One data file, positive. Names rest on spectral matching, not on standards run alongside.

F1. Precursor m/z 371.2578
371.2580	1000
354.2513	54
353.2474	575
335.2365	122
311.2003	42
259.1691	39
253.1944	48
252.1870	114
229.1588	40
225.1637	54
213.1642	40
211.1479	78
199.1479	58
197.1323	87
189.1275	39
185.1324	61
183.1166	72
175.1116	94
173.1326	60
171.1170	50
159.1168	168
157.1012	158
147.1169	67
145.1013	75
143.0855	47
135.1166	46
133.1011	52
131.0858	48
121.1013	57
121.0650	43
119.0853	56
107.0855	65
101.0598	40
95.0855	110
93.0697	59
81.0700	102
Composition C24H35O3+; not identified further. Class: Steroids and steroid derivatives. RT 4.9 min.
Fragment ions: 371.2580 C24H35O3+ precursor; 353.2474 C24H33O2+ loss of H2O; 335.2365 C24H31O+ loss of 2 H2O; 311.2003 C21H27O2+ loss of C3H8O; 259.1691 C17H23O2+; 253.1944 C19H25+; 252.1870 C19H24+•; 229.1588 C16H21O+; 225.1637 C17H21+; 213.1642 C16H21+; 211.1479 C16H19+; 199.1479 C15H19+; 197.1323 C15H17+; 189.1275 C13H17O+; 185.1324 C14H17+; 183.1166 C14H15+; 175.1116 C12H15O+; 173.1326 C13H17+; 171.1170 C13H15+; 159.1168 C12H15+; 157.1012 C12H13+; 147.1169 C11H15+; 145.1013 C11H13+; 143.0855 C11H11+; 135.1166 C10H15+; 133.1011 C10H13+; 131.0858 C10H11+; 121.1013 C9H13+; 121.0650 C8H9O+; 119.0853 C9H11+; 107.0855 C8H11+; 101.0598 C5H9O2+; 95.0855 C7H11+; 93.0697 C7H9+; 81.0700 C6H9+

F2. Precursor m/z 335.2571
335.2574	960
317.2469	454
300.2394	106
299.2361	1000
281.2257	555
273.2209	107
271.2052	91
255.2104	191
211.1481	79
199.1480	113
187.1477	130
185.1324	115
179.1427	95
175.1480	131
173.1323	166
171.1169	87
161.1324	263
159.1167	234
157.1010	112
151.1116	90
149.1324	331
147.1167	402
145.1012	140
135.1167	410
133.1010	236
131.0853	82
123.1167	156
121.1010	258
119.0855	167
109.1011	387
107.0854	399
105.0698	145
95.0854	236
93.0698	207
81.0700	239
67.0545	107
[M+H]+ of C21H34O3. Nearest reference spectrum 11-Keto-pregnanediol, CC(O)C1CCC2C3CCC4CC(O)CCC4(C)C3C(=O)CC12C; the fit is partial, so an isomer is as likely. RT 4.9 min.
Fragment ions: 335.2574 C21H35O3+ precursor; 317.2469 C21H33O2+ loss of H2O; 299.2361 C21H31O+ loss of 2 H2O; 281.2257 C21H29+ loss of 3 H2O; 255.2104 C19H27+ loss of C2H8O3; 187.1477 C14H19+; 175.1480 C13H19+; 173.1323 C13H17+; 171.1169 C13H15+; 161.1324 C12H17+; 159.1167 C12H15+; 157.1010 C12H13+; 149.1324 C11H17+; 147.1167 C11H15+; 145.1012 C11H13+; 135.1167 C10H15+; 133.1010 C10H13+; 131.0853 C10H11+; 123.1167 C9H15+; 121.1010 C9H13+; 119.0855 C9H11+; 109.1011 C8H13+; 107.0854 C8H11+; 105.0698 C8H9+; 95.0854 C7H11+

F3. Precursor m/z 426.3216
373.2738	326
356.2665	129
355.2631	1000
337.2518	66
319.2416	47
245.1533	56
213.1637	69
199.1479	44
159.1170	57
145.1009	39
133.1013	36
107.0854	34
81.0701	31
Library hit: cholic acid; C24H40O5; [M+NH4]+; CC(CCC(=O)O)C1CCC2C3C(O)CC4CC(O)CCC4(C)C3CC(O)C12C. A positional isomer or stereoisomer could give the same spectrum. Belongs to Steroids and steroid derivatives. RT 4.9 min.
Fragment ions: 373.2738 C24H37O3+ loss of 2 H2O + NH3; 355.2631 C24H35O2+ loss of H9NO3; 337.2518 C24H33O+ loss of H11NO4; 213.1637 C16H21+; 199.1479 C15H19+; 159.1170 C12H15+; 145.1009 C11H13+; 133.1013 C10H13+; 107.0854 C8H11+; 81.0701 C6H9+

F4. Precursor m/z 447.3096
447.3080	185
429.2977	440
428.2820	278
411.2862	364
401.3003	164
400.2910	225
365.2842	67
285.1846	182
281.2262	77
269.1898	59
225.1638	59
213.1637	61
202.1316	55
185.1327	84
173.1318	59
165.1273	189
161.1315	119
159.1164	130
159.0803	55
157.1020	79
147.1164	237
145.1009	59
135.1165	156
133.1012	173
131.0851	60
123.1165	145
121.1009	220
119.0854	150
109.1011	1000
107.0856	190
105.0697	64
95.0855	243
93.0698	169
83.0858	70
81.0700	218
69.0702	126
Composition C27H43O5+; not identified further. RT 4.9 min.
Fragment ions: 447.3080 C27H43O5+ precursor; 429.2977 C27H41O4+ loss of H2O; 365.2842 C26H37O+ loss of CH6O4; 285.1846 C19H25O2+; 281.2262 C21H29+; 269.1898 C19H25O+; 225.1638 C17H21+; 213.1637 C16H21+; 185.1327 C14H17+; 173.1318 C13H17+; 165.1273 C11H17O+; 161.1315 C12H17+; 159.1164 C12H15+; 159.0803 C11H11O+; 157.1020 C12H13+; 147.1164 C11H15+; 145.1009 C11H13+; 135.1165 C10H15+; 133.1012 C10H13+; 131.0851 C10H11+; 123.1165 C9H15+; 121.1009 C9H13+; 119.0854 C9H11+; 109.1011 C8H13+; 107.0856 C8H11+; 105.0697 C8H9+; 95.0855 C7H11+; 93.0698 C7H9+; 83.0858 C6H11+; 81.0700 C6H9+; 69.0702 C5H9+

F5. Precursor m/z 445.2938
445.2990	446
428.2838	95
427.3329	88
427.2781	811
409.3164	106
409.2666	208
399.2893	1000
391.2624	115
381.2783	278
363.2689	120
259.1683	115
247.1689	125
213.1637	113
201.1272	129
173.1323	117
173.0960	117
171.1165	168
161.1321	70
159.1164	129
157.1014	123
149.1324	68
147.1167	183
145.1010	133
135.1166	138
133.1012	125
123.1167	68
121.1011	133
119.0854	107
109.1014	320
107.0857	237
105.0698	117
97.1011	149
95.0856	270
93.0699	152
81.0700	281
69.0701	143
Composition C27H41O5+; not identified further. RT 4.9 min.
Fragment ions: 445.2990 C27H41O5+ precursor; 399.2893 C26H39O3+ loss of CH2O2; 391.2624 C27H35O2+ loss of 3 H2O; 381.2783 C26H37O2+ loss of CH2O2 + H2O; 363.2689 C26H35O+ loss of CH6O4; 259.1683 C17H23O2+; 247.1689 C16H23O2+; 213.1637 C16H21+; 201.1272 C14H17O+; 173.1323 C13H17+; 173.0960 C12H13O+; 171.1165 C13H15+; 161.1321 C12H17+; 159.1164 C12H15+; 157.1014 C12H13+; 149.1324 C11H17+; 147.1167 C11H15+; 145.1010 C11H13+; 135.1166 C10H15+; 133.1012 C10H13+; 123.1167 C9H15+; 121.1011 C9H13+; 119.0854 C9H11+; 109.1014 C8H13+; 107.0857 C8H11+; 105.0698 C8H9+; 97.1011 C7H13+; 95.0856 C7H11+; 93.0699 C7H9+; 81.0700 C6H9+; 69.0701 C5H9+

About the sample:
Organism: Rattus norvegicus
Acquired on: maXis
Method: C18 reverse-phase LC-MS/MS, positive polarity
Material: feces
Project: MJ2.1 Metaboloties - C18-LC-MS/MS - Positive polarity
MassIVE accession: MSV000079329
